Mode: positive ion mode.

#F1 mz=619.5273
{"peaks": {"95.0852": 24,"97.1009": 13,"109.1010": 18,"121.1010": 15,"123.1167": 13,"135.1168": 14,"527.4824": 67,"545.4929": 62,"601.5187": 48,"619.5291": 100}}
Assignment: Composition C39H71O5+; not identified further. Observed at 22.5 min.
Fragment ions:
  m/z 619.5291 C39H71O5+ (precursor)
  m/z 601.5187 C39H69O4+ loss of H2O
  m/z 545.4929 C36H65O3+ loss of C3H6O2
  m/z 527.4824 C36H63O2+ loss of C3H8O3
  m/z 135.1168 C10H15+
  m/z 123.1167 C9H15+
  m/z 121.1010 C9H13+
  m/z 109.1010 C8H13+
  m/z 97.1009 C7H13+
  m/z 95.0852 C7H11+

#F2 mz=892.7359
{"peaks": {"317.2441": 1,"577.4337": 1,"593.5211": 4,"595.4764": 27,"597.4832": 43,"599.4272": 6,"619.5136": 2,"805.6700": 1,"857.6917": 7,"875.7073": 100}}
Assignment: C57H98NO6+; most likely C57H94O6 as [M+NH4]+. No structure assigned. Likely class: Glycerolipids. Observed at 25.9 min.
Fragment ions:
  m/z 875.7073 C57H95O6+ loss of NH3
  m/z 599.4272 C37H59O6+

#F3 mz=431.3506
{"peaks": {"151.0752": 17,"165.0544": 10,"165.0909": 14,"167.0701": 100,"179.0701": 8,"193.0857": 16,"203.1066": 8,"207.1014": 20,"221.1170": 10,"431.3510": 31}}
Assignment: Composition C28H47O3+; not identified further. Observed at 15.9 min.
Fragment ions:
  m/z 431.3510 C28H47O3+ (precursor)
  m/z 221.1170 C13H17O3+
  m/z 207.1014 C12H15O3+
  m/z 203.1066 C13H15O2+
  m/z 193.0857 C11H13O3+
  m/z 179.0701 C10H11O3+
  m/z 167.0701 C9H11O3+
  m/z 165.0909 C10H13O2+
  m/z 165.0544 C9H9O3+
  m/z 151.0752 C9H11O2+

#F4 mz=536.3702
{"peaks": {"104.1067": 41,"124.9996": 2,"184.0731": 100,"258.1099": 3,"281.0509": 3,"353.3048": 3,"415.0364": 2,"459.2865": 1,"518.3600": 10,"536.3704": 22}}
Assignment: Fragments are those of a lysophosphatidylcholine. Mass fits LPC 19:1, C27H54NO7P, as [M+H]+. Observed at 8.4 min.
Fragment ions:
  m/z 536.3704 C27H55NO7P+ (precursor)
  m/z 518.3600 C27H53NO6P+ loss of H2O
  m/z 184.0731 C5H15NO4P+
  m/z 104.1067 C5H14NO+

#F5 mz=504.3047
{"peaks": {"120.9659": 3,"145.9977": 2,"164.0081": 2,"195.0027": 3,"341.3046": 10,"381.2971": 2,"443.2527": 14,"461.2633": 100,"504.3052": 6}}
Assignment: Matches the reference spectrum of LPE 18:0: C23H48NO7P, ion [M+Na]+. Compound class: lysophosphatidylethanolamine. Observed at 9.3 min.
Fragment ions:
  m/z 504.3052 C23H48NNaO7P+ (precursor)
  m/z 461.2633 C21H43NaO7P+ loss of C2H5N
  m/z 443.2527 C21H41NaO6P+ loss of C2H7NO
  m/z 381.2971 C21H42NaO4+
  m/z 341.3046 C21H41O3+
  m/z 195.0027 C3H9NaO6P+
  m/z 164.0081 C2H8NNaO4P+
  m/z 145.9977 C2H6NNaO3P+

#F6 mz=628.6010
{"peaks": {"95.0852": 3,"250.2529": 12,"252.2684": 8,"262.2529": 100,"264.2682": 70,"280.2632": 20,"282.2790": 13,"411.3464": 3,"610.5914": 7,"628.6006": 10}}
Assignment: Composition C42H78NO2+; not identified further. Likely class: Sphingolipids. Observed at 23.6 min.
Fragment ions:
  m/z 628.6006 C42H78NO2+ (precursor)
  m/z 610.5914 C42H76NO+ loss of H2O
  m/z 282.2790 C18H36NO+
  m/z 280.2632 C18H34NO+
  m/z 264.2682 C18H34N+
  m/z 262.2529 C18H32N+
  m/z 252.2684 C17H34N+
  m/z 250.2529 C17H32N+

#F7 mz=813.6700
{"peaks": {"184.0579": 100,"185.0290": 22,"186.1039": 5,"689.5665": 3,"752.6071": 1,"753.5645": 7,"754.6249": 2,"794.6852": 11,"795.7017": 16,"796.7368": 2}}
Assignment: Not annotated. Observed at 22.4 min.

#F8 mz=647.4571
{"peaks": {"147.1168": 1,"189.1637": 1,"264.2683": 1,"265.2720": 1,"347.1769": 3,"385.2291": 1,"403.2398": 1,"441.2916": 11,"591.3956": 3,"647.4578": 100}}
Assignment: C42H64O3P+; most likely C42H63O3P as [M+H]+. No structure assigned. Likely class: Benzene and substituted derivatives. Observed at 24.8 min.
Fragment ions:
  m/z 647.4578 C42H64O3P+ (precursor)
  m/z 591.3956 C38H56O3P+ loss of C4H8
  m/z 403.2398 C24H36O3P+
  m/z 347.1769 C20H28O3P+
  m/z 189.1637 C14H21+
  m/z 147.1168 C11H15+
Structure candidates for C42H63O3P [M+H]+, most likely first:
  Irgafos 168, CC(C)(C)c1ccc(OP(Oc2ccc(C(C)(C)C)cc2C(C)(C)C)Oc2ccc(C(C)(C)C)cc2C(C)(C)C)c(C(C)(C)C)c1: 0.42
  tris(3,5-ditert-butylphenyl) phosphite, CC(C)(C)c1cc(OP(Oc2cc(C(C)(C)C)cc(C(C)(C)C)c2)Oc2cc(C(C)(C)C)cc(C(C)(C)C)c2)cc(C(C)(C)C)c1: 0.03
  something else: 0.55

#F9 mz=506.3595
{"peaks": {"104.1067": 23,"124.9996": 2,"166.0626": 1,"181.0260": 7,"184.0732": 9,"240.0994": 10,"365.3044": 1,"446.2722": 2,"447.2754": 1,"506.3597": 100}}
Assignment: Lipid LPC O-18:2 (C26H52NO6P, [M+H]+); chains and positions are not fixed. Observed at 8.3 min.
Fragment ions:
  m/z 506.3597 C26H53NO6P+ (precursor)
  m/z 365.3044 C23H41O3+
  m/z 240.0994 C8H19NO5P+
  m/z 184.0732 C5H15NO4P+
  m/z 181.0260 C5H10O5P+
  m/z 166.0626 C5H13NO3P+
  m/z 124.9996 C2H6O4P+
  m/z 104.1067 C5H14NO+

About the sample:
MS platform: LTQ Velos ETD
This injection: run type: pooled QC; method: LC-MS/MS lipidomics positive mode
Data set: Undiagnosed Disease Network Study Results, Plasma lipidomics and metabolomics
